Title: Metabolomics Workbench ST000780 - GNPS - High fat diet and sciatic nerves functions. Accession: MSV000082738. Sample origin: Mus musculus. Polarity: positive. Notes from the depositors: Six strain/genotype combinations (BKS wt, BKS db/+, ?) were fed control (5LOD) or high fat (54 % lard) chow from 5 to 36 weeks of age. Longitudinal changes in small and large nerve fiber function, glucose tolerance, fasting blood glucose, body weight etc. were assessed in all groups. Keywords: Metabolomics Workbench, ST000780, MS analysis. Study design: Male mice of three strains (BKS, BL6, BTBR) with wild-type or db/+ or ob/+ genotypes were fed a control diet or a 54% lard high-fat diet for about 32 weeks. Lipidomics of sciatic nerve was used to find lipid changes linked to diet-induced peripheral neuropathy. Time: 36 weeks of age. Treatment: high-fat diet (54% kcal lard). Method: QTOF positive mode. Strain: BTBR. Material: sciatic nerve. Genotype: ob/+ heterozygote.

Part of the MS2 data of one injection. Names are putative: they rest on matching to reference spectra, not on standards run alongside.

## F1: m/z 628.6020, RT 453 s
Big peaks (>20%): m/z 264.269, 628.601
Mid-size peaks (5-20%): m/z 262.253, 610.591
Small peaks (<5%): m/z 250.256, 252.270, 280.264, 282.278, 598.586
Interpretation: Composition C42H78NO2+; not identified further.
Peak assignments: 252.270 C17H34N+; 262.253 C18H32N+; 264.269 C18H34N+; 280.264 C18H34NO+; 282.278 C18H36NO+; 610.591 C42H76NO+ (loss of H2O); 628.601 precursor

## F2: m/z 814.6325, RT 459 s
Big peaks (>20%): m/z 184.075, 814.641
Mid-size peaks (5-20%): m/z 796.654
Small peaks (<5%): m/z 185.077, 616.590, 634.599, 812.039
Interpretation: Lipid: PC 38:2 (C46H88NO8P, [M+H]+).
Peak assignments: 616.590 C37H78NO5+; 814.641 precursor

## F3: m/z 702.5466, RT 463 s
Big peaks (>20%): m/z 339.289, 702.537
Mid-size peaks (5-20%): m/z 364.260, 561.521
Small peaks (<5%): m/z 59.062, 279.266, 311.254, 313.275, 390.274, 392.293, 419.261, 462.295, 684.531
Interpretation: Level 3: C39H76NO7P | [M+H]+ | PE O-34:2 or isomer. (ether phosphatidylethanolamine).
Peak assignments: 313.275 C19H37O3+; 339.289 C21H39O3+; 364.260 C18H39NO4P+; 392.293 C20H43NO4P+; 702.537 precursor

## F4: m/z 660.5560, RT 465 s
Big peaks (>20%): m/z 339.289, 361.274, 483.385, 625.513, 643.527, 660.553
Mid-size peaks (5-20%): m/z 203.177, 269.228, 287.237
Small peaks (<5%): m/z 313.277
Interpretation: Composition C41H74NO5+; not identified further. Likely class: Glycerolipids.
Peak assignments: 269.228 C20H29+; 287.237 C20H31O+; 339.289 C21H39O3+; 361.274 C23H37O3+; 643.527 C41H71O5+ (loss of NH3); 660.553 precursor

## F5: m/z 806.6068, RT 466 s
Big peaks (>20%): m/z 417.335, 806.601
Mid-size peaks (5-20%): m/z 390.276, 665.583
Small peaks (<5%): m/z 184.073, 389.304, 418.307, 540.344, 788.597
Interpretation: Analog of PE O-40:5; mass difference +26.0157, +C2H2. Formula C47H84NO7P, [M+H]+. Treat the relationship as a lead only.
Peak assignments: 184.073 C5H15NO4P+; 389.304 C25H41O3+; 390.276 C20H41NO4P+; 417.335 C27H45O3+; 418.307 C22H45NO4P+; 540.344 C29H51NO6P+; 806.601 precursor
